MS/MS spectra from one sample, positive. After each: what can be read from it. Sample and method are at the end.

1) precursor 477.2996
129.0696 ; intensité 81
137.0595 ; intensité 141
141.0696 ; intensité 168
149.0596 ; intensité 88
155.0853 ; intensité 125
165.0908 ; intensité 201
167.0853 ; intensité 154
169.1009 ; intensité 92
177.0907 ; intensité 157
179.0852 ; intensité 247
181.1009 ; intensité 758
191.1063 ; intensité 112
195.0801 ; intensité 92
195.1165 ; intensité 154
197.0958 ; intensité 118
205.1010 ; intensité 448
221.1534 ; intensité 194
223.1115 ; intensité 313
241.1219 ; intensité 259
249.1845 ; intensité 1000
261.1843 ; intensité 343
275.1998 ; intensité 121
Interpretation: Formula C31H40O4 ([M+H]+), rings plus double bonds: 12. No structure assigned. Retention time: 5.5 min.
Assigned peaks: 275.1998 C18H27O2+; 261.1843 C17H25O2+; 249.1845 C16H25O2+; 241.1219 C16H17O2+; 223.1115 C16H15O+; 221.1534 C14H21O2+; 205.1010 C16H13+; 197.0958 C14H13O+; 195.1165 C15H15+; 195.0801 C14H11O+; 191.1063 C12H15O2+; 181.1009 C14H13+; 179.0852 C14H11+; 177.0907 C11H13O2+; 169.1009 C13H13+; 167.0853 C13H11+; 165.0908 C10H13O2+; 155.0853 C12H11+; 149.0596 C9H9O2+; 141.0696 C11H9+; 137.0595 C8H9O2+; 129.0696 C10H9+

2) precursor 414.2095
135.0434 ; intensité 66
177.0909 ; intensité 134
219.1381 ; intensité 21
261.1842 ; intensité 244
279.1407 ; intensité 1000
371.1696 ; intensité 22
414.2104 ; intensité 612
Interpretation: Ion formula C24H32NO3S+; adduct and structure open. (p = 0.96). Retention time: 5.5 min.
Assigned peaks: 414.2104 precursor; 279.1407 C16H23O2S+; 261.1842 C17H25O2+; 177.0909 C11H13O2+; 135.0434 C8H7O2+

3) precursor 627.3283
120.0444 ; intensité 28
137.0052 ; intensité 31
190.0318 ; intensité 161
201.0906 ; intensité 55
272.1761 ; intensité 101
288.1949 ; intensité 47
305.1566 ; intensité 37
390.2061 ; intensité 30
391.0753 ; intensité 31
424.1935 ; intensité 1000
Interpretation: No confident match or formula. Retention time: 5.9 min.

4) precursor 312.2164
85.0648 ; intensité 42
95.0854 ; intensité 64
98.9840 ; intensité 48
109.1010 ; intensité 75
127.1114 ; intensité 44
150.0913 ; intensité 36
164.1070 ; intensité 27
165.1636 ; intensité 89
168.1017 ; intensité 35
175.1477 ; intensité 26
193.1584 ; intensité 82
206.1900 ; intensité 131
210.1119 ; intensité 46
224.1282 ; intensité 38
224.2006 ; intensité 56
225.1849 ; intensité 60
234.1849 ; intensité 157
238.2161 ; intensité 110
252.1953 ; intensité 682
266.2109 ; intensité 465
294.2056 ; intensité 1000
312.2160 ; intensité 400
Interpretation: Likely formula C17H29NO4 ([M+H]+, ion C17H30NO4+). (p = 0.88). Retention time: 5.1 min.
Assigned peaks: 312.2160 precursor; 294.2056 C17H28NO3+ (H2O lost); 266.2109 C16H28NO2+ (CH2O2 lost); 252.1953 C15H26NO2+ (C2H4O2 lost); 238.2161 C15H28NO+ (C2H2O3 lost); 234.1849 C15H24NO+ (C2H6O3 lost); 225.1849 C14H25O2+ (C3H5NO2 lost); 224.2006 C14H26NO+ (C3H4O3 lost); 210.1119 C11H16NO3+; 206.1900 C14H24N+; 193.1584 C13H21O+; 165.1636 C12H21+; 127.1114 C8H15O+; 109.1010 C8H13+; 95.0854 C7H11+; 85.0648 C5H9O+
Structure candidates for C17H29NO4 [M+H]+, most likely first: CCCCCCC(C)(O)C(=O)C1=CC(OC)(C(C)C)N=C1O (0.31); not listed (0.69)

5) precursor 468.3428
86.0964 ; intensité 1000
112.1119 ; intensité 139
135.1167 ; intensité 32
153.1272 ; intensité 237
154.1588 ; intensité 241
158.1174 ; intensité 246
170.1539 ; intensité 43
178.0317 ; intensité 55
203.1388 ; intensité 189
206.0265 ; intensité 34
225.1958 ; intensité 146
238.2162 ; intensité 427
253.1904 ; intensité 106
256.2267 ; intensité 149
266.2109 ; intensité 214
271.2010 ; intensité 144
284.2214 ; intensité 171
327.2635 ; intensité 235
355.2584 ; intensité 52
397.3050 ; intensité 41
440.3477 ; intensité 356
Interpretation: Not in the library, but it fragments like Xefoampeptide B (CCCCCCCC1CC(=O)NC(CC(C)C)C(=O)NC(CC(C)C)C(=O)NC(C(C)C)C(=O)O1) offset by -28.0313 = -C2H4. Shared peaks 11, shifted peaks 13. Formula C25H45N3O5, [M+H]+. Treat the relationship as a lead only. Retention time: 5.1 min.
Assigned peaks: 440.3477 C24H46N3O4+ (CO lost); 397.3050 C22H41N2O4+ (C3H5NO lost); 355.2584 C19H35N2O4+; 327.2635 C18H35N2O3+; 284.2214 C16H30NO3+; 271.2010 C14H27N2O3+; 266.2109 C16H28NO2+; 256.2267 C15H30NO2+; 253.1904 C14H25N2O2+; 238.2162 C15H28NO+; 225.1958 C13H25N2O+; 203.1388 C9H19N2O3+; 170.1539 C10H20NO+; 158.1174 C8H16NO2+; 154.1588 C10H20N+; 153.1272 C10H17O+; 135.1167 C10H15+; 112.1119 C7H14N+

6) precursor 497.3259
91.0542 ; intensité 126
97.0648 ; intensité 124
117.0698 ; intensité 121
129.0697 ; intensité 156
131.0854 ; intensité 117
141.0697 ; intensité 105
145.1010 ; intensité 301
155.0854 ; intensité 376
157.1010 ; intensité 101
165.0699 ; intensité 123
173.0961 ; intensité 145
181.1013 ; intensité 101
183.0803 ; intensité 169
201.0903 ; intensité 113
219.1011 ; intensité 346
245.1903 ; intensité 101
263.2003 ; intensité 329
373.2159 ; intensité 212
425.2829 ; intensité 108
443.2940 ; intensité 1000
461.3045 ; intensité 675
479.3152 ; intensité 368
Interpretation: Ion formula C31H45O5+; adduct and structure open. (p = 0.93). Retention time: 5.5 min.
Assigned peaks: 479.3152 C31H43O4+ (H2O lost); 461.3045 C31H41O3+ (2 H2O lost); 443.2940 C31H39O2+ (3 H2O lost); 425.2829 C31H37O+ (H8O4 lost); 263.2003 C17H27O2+; 245.1903 C17H25O+; 219.1011 C13H15O3+; 201.0903 C13H13O2+; 183.0803 C13H11O+; 181.1013 C14H13+; 173.0961 C12H13O+; 165.0699 C13H9+; 157.1010 C12H13+; 155.0854 C12H11+; 145.1010 C11H13+; 141.0697 C11H9+; 131.0854 C10H11+; 129.0697 C10H9+; 117.0698 C9H9+; 97.0648 C6H9O+; 91.0542 C7H7+

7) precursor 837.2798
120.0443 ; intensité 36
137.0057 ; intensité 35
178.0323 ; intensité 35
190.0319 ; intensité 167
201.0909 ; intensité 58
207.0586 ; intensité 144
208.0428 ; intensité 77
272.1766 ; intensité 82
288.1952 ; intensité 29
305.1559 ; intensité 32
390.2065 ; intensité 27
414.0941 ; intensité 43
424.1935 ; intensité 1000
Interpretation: Unknown. Retention time: 5.8 min.

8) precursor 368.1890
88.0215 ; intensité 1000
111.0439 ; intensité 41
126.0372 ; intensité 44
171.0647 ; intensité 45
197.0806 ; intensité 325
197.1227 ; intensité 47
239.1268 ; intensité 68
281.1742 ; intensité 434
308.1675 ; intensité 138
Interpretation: Likely formula C19H29NO4S ([M+H]+, ion C19H30NO4S+). (p = 0.74). Retention time: 5.6 min.
Assigned peaks: 308.1675 C17H26NO2S+ (C2H4O2 lost); 281.1742 C16H25O4+ (C3H5NS lost); 239.1268 C13H19O4+; 197.0806 C10H13O4+; 171.0647 C8H11O4+; 126.0372 C6H8NS+; 111.0439 C6H7O2+; 88.0215 C3H6NS+
Structure candidates, most likely first: Propargite, C#CCOS(=O)OC1CCCCC1Oc1ccc(C(C)(C)C)cc1 as [M+NH4]+ (0.07); 1-adamantyl 3-(2-thiomorpholin-4-ylacetyl)oxypropanoate, O=C(CN1CCSCC1)OCCC(=O)OC12CC3CC(CC(C3)C1)C2 as [M+H]+ (0.03); not listed (0.90)

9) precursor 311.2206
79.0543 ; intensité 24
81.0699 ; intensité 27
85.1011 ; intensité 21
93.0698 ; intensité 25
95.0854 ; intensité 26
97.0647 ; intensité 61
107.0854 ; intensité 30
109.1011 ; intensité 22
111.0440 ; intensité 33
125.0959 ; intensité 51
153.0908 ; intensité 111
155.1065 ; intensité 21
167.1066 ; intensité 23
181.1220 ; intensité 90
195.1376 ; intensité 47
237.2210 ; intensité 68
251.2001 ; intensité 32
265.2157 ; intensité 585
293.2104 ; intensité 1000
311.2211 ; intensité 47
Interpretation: Ion formula C18H31O4+; adduct and structure open. (p = 1.00). Retention time: 5.1 min.
Assigned peaks: 311.2211 precursor; 293.2104 C18H29O3+ (H2O lost); 265.2157 C17H29O2+ (CH2O2 lost); 237.2210 C16H29O+ (C2H2O3 lost); 195.1376 C12H19O2+; 181.1220 C11H17O2+; 153.0908 C9H13O2+; 125.0959 C8H13O+; 97.0647 C6H9O+

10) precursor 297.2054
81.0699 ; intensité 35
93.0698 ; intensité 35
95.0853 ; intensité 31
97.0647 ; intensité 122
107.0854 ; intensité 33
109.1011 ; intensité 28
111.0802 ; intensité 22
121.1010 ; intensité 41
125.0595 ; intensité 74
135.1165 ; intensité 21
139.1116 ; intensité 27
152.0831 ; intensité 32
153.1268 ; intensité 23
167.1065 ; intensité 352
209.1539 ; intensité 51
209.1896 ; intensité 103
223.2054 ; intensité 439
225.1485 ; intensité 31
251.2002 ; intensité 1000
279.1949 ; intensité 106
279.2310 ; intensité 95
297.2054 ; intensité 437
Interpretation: Ion formula probably C17H29O4+. (p = 0.58). Retention time: 5.1 min.
Assigned peaks: 297.2054 precursor; 279.1949 C17H27O3+ (H2O lost); 251.2002 C16H27O2+ (CH2O2 lost); 223.2054 C15H27O+ (C2H2O3 lost); 209.1896 C14H25O+ (C3H4O3 lost); 209.1539 C13H21O2+ (C4H8O2 lost); 167.1065 C10H15O2+; 125.0595 C7H9O2+; 121.1010 C9H13+; 97.0647 C6H9O+

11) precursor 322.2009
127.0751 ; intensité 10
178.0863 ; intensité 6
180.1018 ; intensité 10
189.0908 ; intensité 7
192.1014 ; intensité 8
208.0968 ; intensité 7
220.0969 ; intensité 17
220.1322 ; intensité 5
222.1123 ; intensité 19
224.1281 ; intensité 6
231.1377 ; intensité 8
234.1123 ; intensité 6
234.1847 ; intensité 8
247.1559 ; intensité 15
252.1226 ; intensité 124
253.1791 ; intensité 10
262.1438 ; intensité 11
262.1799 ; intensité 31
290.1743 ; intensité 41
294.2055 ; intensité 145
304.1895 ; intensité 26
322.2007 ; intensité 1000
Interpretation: Ion formula C18H28NO4+; adduct and structure open. (p = 0.98). Retention time: 5.1 min.
Assigned peaks: 322.2007 precursor; 304.1895 C18H26NO3+ (H2O lost); 294.2055 C17H28NO3+ (CO lost); 290.1743 C17H24NO3+ (CH4O lost); 262.1799 C16H24NO2+ (C2H4O2 lost); 262.1438 C15H20NO3+ (C3H8O lost); 253.1791 C15H25O3+ (C3H3NO lost); 252.1226 C13H18NO4+ (C5H10 lost); 247.1559 C15H21NO2+•; 234.1847 C15H24NO+ (C3H4O3 lost); 234.1123 C13H16NO3+ (C5H12O lost); 231.1377 C15H19O2+ (C3H9NO2 lost); 222.1123 C12H16NO3+; 220.0969 C12H14NO3+; 208.0968 C11H14NO3+; 192.1014 C11H14NO2+; 189.0908 C12H13O2+; 180.1018 C10H14NO2+; 127.0751 C7H11O2+

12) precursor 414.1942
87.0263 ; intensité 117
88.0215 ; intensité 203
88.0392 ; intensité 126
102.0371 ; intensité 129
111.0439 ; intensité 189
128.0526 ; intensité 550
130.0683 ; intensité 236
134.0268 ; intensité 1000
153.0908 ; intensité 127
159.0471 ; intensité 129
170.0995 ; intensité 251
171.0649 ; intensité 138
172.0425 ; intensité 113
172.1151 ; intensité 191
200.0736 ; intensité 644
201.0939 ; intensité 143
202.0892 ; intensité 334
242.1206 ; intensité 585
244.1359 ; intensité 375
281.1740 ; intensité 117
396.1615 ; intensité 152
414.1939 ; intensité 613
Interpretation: Likely formula C20H31NO6S ([M+H]+, ion C20H32NO6S+). (p = 0.79). Retention time: 5.2 min.
Assigned peaks: 414.1939 precursor; 281.1740 C16H25O4+; 244.1359 C12H22NO2S+; 242.1206 C12H20NO2S+; 202.0892 C9H16NO2S+; 201.0939 C10H17O2S+; 200.0736 C9H14NO2S+; 172.1151 C9H18NS+; 172.0425 C7H10NO2S+; 171.0649 C8H11O4+; 170.0995 C9H16NS+; 159.0471 C7H11O2S+; 153.0908 C9H13O2+; 134.0268 C4H8NO2S+; 130.0683 C6H12NS+; 128.0526 C6H10NS+; 111.0439 C6H7O2+; 102.0371 C4H8NS+; 88.0392 C3H6NO2+; 88.0215 C3H6NS+; 87.0263 C4H7S+

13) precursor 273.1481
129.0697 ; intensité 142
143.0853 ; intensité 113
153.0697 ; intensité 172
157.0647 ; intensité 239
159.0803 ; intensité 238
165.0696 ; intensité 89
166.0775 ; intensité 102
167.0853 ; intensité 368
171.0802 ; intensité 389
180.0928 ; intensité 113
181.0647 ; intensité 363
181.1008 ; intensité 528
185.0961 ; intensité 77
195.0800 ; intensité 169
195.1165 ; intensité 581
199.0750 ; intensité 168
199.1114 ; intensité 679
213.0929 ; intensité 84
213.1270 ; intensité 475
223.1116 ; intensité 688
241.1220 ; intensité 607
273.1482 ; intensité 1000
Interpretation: Ion formula C17H21O3+; adduct and structure open. (p = 1.00). Retention time: 5.1 min.
Assigned peaks: 273.1482 precursor; 241.1220 C16H17O2+ (CH4O lost); 223.1116 C16H15O+ (CH6O2 lost); 213.1270 C15H17O+ (C2H4O2 lost); 199.1114 C14H15O+ (C3H6O2 lost); 199.0750 C13H11O2+ (C4H10O lost); 195.1165 C15H15+ (C2H6O3 lost); 195.0800 C14H11O+ (C3H10O2 lost); 185.0961 C13H13O+ (C4H8O2 lost); 181.1008 C14H13+ (C3H8O3 lost); 180.0928 C14H12+•; 171.0802 C12H11O+; 167.0853 C13H11+; 166.0775 C13H10+•; 159.0803 C11H11O+; 157.0647 C11H9O+; 153.0697 C12H9+; 143.0853 C11H11+; 129.0697 C10H9+

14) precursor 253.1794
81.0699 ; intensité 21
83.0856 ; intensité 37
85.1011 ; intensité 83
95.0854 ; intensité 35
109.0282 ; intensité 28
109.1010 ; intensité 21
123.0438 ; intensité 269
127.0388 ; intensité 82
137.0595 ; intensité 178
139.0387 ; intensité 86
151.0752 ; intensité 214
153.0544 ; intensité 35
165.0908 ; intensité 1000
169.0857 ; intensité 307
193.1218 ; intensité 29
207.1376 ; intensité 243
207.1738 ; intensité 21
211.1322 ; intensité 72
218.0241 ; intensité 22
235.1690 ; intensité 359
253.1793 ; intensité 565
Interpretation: Ion formula C15H25O3+; adduct and structure open. (p = 1.00). Retention time: 5.1 min.
Assigned peaks: 253.1793 precursor; 235.1690 C15H23O2+ (H2O lost); 211.1322 C12H19O3+ (C3H6 lost); 207.1376 C13H19O2+ (C2H6O lost); 169.0857 C9H13O3+ (C6H12 lost); 165.0908 C10H13O2+ (C5H12O lost); 151.0752 C9H11O2+; 139.0387 C7H7O3+; 137.0595 C8H9O2+; 127.0388 C6H7O3+; 123.0438 C7H7O2+; 85.1011 C6H13+

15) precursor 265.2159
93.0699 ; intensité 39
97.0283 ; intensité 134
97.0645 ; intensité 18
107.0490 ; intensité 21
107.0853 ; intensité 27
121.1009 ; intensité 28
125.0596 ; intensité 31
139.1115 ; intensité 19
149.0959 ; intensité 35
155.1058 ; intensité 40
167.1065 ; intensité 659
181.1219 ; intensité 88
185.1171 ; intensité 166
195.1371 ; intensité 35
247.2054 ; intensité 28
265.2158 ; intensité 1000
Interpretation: Ion formula C17H29O2+; adduct and structure open. (p = 0.98). Retention time: 5.5 min.
Assigned peaks: 265.2158 precursor; 247.2054 C17H27O+ (H2O lost); 195.1371 C12H19O2+ (C5H10 lost); 181.1219 C11H17O2+ (C6H12 lost); 167.1065 C10H15O2+ (C7H14 lost); 155.1058 C9H15O2+; 149.0959 C10H13O+; 125.0596 C7H9O2+; 121.1009 C9H13+; 107.0853 C8H11+; 97.0283 C5H5O2+; 93.0699 C7H9+

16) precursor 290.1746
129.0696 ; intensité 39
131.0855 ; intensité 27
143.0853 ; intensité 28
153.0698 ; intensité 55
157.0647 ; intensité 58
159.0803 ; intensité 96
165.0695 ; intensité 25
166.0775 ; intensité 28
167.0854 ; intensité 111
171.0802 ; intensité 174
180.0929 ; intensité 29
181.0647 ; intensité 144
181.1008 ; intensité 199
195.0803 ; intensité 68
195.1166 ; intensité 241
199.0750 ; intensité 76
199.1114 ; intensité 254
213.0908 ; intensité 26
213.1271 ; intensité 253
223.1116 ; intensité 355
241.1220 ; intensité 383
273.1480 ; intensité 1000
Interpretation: Ion formula C17H24NO3+; adduct and structure open. (p = 0.98). Retention time: 5.1 min.
Assigned peaks: 273.1480 C17H21O3+ (NH3 lost); 241.1220 C16H17O2+ (CH7NO lost); 223.1116 C16H15O+ (CH9NO2 lost); 213.1271 C15H17O+ (C2H7NO2 lost); 199.1114 C14H15O+ (C3H9NO2 lost); 195.1166 C15H15+ (C2H9NO3 lost); 195.0803 C14H11O+ (C3H13NO2 lost); 181.1008 C14H13+; 171.0802 C12H11O+; 159.0803 C11H11O+; 157.0647 C11H9O+; 153.0698 C12H9+

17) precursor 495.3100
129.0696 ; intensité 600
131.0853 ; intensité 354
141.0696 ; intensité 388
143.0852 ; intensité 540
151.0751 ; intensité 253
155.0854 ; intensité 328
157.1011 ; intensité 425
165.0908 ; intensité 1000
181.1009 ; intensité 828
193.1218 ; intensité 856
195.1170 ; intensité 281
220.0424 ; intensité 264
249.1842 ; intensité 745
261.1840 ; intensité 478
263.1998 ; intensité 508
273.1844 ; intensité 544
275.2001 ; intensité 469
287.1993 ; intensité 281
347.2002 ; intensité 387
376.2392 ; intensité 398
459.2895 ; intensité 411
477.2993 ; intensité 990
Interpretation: Ion formula probably C31H43O5+. (p = 0.81). Retention time: 5.2 min.
Assigned peaks: 477.2993 C31H41O4+ (H2O lost); 459.2895 C31H39O3+ (2 H2O lost); 376.2392 C26H32O2+•; 347.2002 C24H27O2+; 287.1993 C19H27O2+; 275.2001 C18H27O2+; 273.1844 C18H25O2+; 263.1998 C17H27O2+; 261.1840 C17H25O2+; 249.1842 C16H25O2+; 195.1170 C15H15+; 193.1218 C12H17O2+; 181.1009 C14H13+; 165.0908 C10H13O2+; 157.1011 C12H13+; 155.0854 C12H11+; 151.0751 C9H11O2+; 143.0852 C11H11+; 141.0696 C11H9+; 131.0853 C10H11+; 129.0696 C10H9+

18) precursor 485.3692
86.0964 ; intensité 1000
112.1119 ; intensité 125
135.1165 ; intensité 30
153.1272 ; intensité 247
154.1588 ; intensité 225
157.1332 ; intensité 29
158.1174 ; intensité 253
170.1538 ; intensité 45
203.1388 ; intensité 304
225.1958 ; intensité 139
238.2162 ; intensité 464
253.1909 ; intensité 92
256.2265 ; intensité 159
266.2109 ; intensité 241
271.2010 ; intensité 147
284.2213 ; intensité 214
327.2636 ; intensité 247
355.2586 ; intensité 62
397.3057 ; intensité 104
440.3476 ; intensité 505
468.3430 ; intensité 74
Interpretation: Likely formula C25H45N3O5 ([M+NH4]+, ion C25H49N4O5+). Class: Peptidomimetics. (p = 0.99). Retention time: 5.1 min.
Assigned peaks: 468.3430 C25H46N3O5+ (NH3 lost); 440.3476 C24H46N3O4+ (CH3NO lost); 397.3057 C22H41N2O4+ (C3H8N2O lost); 355.2586 C19H35N2O4+; 327.2636 C18H35N2O3+; 284.2213 C16H30NO3+; 271.2010 C14H27N2O3+; 266.2109 C16H28NO2+; 256.2265 C15H30NO2+; 253.1909 C14H25N2O2+; 238.2162 C15H28NO+; 225.1958 C13H25N2O+; 203.1388 C9H19N2O3+; 170.1538 C10H20NO+; 158.1174 C8H16NO2+; 154.1588 C10H20N+; 153.1272 C10H17O+; 112.1119 C7H14N+; 86.0964 C5H12N+
Structure candidates for C25H45N3O5 [M+NH4]+, most likely first: CCCCCCCC1CC(=O)NC(CC(C)C)C(=O)NC(CC(C)C)C(=O)NC(C)C(=O)O1 (in silico) (0.13); CCCCCCCC1CC(=O)NC(CC(C)C)C(=O)NC(C)C(=O)NC(CC(C)C)C(=O)O1 (in silico) (0.06); not listed (0.81)

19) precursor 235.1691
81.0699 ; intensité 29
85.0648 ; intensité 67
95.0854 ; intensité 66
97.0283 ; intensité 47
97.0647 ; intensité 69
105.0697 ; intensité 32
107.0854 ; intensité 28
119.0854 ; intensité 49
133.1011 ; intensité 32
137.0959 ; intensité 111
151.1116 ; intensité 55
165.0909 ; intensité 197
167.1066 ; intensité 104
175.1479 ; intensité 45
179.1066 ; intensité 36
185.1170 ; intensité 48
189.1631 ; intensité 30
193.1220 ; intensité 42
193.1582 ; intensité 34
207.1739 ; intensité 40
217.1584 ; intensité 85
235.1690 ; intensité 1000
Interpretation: Ion formula C15H23O2+; adduct and structure open. (p = 1.00). Retention time: 5.1 min.
Assigned peaks: 235.1690 precursor; 217.1584 C15H21O+ (H2O lost); 207.1739 C14H23O+ (CO lost); 193.1582 C13H21O+ (C2H2O lost); 193.1220 C12H17O2+ (C3H6 lost); 189.1631 C14H21+ (CH2O2 lost); 179.1066 C11H15O2+ (C4H8 lost); 175.1479 C13H19+ (C2H4O2 lost); 167.1066 C10H15O2+ (C5H8 lost); 165.0909 C10H13O2+ (C5H10 lost); 151.1116 C10H15O+ (C5H8O lost); 137.0959 C9H13O+ (C6H10O lost); 133.1011 C10H13+; 119.0854 C9H11+; 107.0854 C8H11+; 105.0697 C8H9+; 97.0647 C6H9O+; 97.0283 C5H5O2+; 95.0854 C7H11+; 85.0648 C5H9O+; 81.0699 C6H9+

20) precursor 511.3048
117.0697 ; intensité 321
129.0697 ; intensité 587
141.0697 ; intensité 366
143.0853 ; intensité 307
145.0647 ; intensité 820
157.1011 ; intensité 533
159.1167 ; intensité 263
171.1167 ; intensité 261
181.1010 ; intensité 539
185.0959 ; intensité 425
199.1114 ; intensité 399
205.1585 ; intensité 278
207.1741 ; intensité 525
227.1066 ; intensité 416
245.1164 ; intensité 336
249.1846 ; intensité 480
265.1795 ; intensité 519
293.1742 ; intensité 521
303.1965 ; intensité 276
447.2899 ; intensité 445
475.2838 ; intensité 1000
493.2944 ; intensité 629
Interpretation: Ion formula probably C31H43O6+. (p = 0.88). Retention time: 5.3 min.
Assigned peaks: 493.2944 C31H41O5+ (H2O lost); 475.2838 C31H39O4+ (2 H2O lost); 447.2899 C30H39O3+ (CH2O2 + H2O lost); 293.1742 C17H25O4+; 265.1795 C16H25O3+; 249.1846 C16H25O2+; 245.1164 C15H17O3+; 227.1066 C15H15O2+; 207.1741 C14H23O+; 205.1585 C14H21O+; 199.1114 C14H15O+; 185.0959 C13H13O+; 181.1010 C14H13+; 171.1167 C13H15+; 159.1167 C12H15+; 157.1011 C12H13+; 145.0647 C10H9O+; 143.0853 C11H11+; 141.0697 C11H9+; 129.0697 C10H9+; 117.0697 C9H9+

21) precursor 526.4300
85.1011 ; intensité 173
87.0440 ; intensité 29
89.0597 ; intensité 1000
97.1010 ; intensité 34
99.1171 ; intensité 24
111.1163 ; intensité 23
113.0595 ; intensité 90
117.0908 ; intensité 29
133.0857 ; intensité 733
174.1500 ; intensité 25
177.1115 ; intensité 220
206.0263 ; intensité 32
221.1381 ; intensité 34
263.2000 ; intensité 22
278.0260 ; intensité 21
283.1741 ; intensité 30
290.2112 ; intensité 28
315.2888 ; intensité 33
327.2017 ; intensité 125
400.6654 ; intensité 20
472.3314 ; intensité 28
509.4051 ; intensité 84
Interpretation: Likely formula C27H56O8 ([M+NH4]+, ion C27H60NO8+). Class: Organooxygen compounds. (p = 0.96). Retention time: 5.6 min.
Assigned peaks: 509.4051 C27H57O8+ (NH3 lost); 327.2017 C14H31O8+; 113.0595 C6H9O2+; 85.1011 C6H13+
Structure candidates for C27H56O8 [M+NH4]+, most likely first: CCCCCCCCCCCCCOCCOCCOCCOCCOCCOCCOCCO (0.19); CCCCCCCCCCCC(C)OCCOCCOCCOCCOCCOCCOCCO (in silico) (0.10); not listed (0.71)

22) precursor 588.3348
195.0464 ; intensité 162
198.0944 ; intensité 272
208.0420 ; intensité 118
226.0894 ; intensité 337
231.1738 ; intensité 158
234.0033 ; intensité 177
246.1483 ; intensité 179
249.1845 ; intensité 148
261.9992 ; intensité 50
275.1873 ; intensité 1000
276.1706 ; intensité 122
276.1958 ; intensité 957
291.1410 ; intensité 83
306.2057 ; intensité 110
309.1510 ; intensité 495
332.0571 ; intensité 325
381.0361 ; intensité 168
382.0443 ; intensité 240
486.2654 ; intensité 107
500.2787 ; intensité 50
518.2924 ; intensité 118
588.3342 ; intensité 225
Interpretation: No confident match or formula. Retention time: 5.5 min.

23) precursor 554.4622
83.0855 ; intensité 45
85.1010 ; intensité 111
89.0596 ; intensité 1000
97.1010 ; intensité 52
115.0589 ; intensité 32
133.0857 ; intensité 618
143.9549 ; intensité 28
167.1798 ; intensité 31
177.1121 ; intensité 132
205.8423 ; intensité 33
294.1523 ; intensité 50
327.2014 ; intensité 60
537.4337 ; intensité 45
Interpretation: Likely formula C29H60O8 ([M+NH4]+, ion C29H64NO8+). Class: Organooxygen compounds. (p = 0.95). Retention time: 5.8 min.
Assigned peaks: 537.4337 C29H61O8+ (NH3 lost); 327.2014 C14H31O8+; 97.1010 C7H13+; 85.1010 C6H13+; 83.0855 C6H11+
Structure candidates for C29H60O8 [M+NH4]+, most likely first: CCCCCCCCCCCCCCCOCCOCCOCCOCCOCCOCCOCCO (0.43); CC(C)CCCC(C)CCCC(C)CCOCCOCCOCCOCCOCCOCCOCCO (0.04); not listed (0.53)

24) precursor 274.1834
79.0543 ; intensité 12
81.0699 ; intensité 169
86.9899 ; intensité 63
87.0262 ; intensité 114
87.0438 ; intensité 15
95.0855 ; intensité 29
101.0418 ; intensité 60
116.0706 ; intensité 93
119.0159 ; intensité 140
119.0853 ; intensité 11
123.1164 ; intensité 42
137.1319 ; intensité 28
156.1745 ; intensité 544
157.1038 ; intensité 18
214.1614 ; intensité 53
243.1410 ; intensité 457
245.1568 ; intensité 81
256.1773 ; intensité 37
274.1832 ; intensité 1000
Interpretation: Likely formula C14H27NO2S ([M+H]+, ion C14H28NO2S+). Class: Carboxylic acids and derivatives. (p = 0.99). Retention time: 5.4 min.
Assigned peaks: 274.1832 precursor; 245.1568 C13H25O2S+ (CH3N lost); 243.1410 C13H23O2S+ (CH5N lost); 214.1614 C12H24NS+ (C2H4O2 lost); 156.1745 C10H22N+; 137.1319 C10H17+; 123.1164 C9H15+; 119.0159 C4H7O2S+; 116.0706 C5H10NO2+; 101.0418 C5H9S+; 95.0855 C7H11+; 87.0262 C4H7S+; 86.9899 C3H3OS+; 81.0699 C6H9+
Structure candidates for C14H27NO2S [M+H]+, most likely first: CCCCCCCCC1SCC(C(=O)OC)N1C (in silico) (0.19); methyl 2-nonyl-1,3-thiazolidine-4-carboxylate, CCCCCCCCCC1NC(C(=O)OC)CS1 (0.18); not listed (0.63)

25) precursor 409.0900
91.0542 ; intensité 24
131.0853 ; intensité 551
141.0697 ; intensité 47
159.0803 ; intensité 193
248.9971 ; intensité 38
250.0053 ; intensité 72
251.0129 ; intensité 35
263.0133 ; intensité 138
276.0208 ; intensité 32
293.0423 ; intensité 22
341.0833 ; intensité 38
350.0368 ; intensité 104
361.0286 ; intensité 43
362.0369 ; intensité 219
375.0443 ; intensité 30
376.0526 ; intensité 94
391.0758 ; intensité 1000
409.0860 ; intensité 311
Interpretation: Not annotated. Retention time: 5.4 min.

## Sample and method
Organism or sample type: Pseudomonas
MS platform: Q Exactive
Fraction: 16
Project: Fractions Pseudomonas
Keywords: Bioactivity guided fractionation
MassIVE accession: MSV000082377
